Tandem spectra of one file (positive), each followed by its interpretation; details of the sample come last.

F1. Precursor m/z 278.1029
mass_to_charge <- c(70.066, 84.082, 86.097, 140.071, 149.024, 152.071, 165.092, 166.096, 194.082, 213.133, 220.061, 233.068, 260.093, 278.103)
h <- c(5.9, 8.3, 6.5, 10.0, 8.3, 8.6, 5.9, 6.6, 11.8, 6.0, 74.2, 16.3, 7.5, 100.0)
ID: Composition C14H16NO5+; not identified further. It comes off at 9.9 min.
Annotated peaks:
  70.066 C4H8N+
  84.082 C5H10N+
  140.071 C7H10NO2+
  149.024 C8H5O3+
  152.071 C8H10NO2+
  165.092 C10H13O2+
  194.082 C10H12NO3+
  220.061 C11H10NO4+
  260.093 C14H14NO4+
  278.103 precursor

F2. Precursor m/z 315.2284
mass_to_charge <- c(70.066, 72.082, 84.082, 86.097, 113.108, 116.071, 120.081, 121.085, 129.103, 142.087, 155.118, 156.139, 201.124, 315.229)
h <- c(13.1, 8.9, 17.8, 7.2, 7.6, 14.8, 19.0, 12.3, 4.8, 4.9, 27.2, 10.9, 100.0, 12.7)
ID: Tentative composition C16H31N2O4+. It comes off at 10.0 min.
Annotated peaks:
  70.066 C4H8N+
  72.082 C4H10N+
  84.082 C5H10N+
  86.097 C5H12N+
  113.108 C6H13N2+
  116.071 C5H10NO2+
  120.081 C8H10N+
  129.103 C6H13N2O+
  142.087 C7H12NO2+
  155.118 C8H15N2O+
  156.139 C9H18NO+
  201.124 C9H17N2O3+
  315.229 precursor

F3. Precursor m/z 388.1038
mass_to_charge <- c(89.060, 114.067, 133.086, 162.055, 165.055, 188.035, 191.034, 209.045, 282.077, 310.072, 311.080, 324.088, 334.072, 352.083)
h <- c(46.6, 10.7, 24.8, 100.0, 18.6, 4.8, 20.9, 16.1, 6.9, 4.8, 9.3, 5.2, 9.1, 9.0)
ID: Tentative composition C19H18NO8+. It comes off at 10.0 min.
Annotated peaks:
  89.060 C4H9O2+
  162.055 C9H8NO2+
  165.055 C9H9O3+
  188.035 C10H6NO3+
  191.034 C10H7O4+
  209.045 C10H9O5+
  282.077 C16H12NO4+
  310.072 C17H12NO5+
  324.088 C18H14NO5+
  334.072 C19H12NO5+
  352.083 C19H14NO6+

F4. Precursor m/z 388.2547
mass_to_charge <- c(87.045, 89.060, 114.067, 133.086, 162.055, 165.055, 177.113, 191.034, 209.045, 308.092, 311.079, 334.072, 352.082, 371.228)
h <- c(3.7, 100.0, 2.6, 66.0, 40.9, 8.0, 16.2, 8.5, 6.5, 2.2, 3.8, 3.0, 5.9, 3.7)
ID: Composition C16H38NO9+; not identified further. It comes off at 10.0 min.
Annotated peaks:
  89.060 C4H9O2+
  133.086 C6H13O3+
  162.055 C9H8NO2+
  165.055 C9H9O3+
  177.113 C8H17O4+

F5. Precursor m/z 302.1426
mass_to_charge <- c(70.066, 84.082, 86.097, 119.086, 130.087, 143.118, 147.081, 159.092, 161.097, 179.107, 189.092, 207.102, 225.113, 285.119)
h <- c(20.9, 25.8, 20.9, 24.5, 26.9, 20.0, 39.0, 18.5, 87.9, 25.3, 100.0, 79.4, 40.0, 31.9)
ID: Tentative composition C14H24NO4S+. Another ion of the same compound would help confirm this. It comes off at 10.0 min.
Annotated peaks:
  70.066 C4H8N+
  84.082 C5H10N+
  86.097 C5H12N+
  119.086 C9H11+
  130.087 C6H12NO2+
  147.081 C10H11O+
  161.097 C11H13O+
  179.107 C11H15O2+
  189.092 C12H13O2+
  207.102 C12H15O3+
  225.113 C12H17O4+

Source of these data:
Sample origin: Mus musculus
Mass spectrometer: Q-Exactive
Study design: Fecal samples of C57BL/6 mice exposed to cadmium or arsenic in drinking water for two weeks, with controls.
Sample metadata: medium: drinking water; method: nanoLC Q-Exactive positive DDA; time: 2 weeks exposure; material: feces; strain: C57BL/6
Title: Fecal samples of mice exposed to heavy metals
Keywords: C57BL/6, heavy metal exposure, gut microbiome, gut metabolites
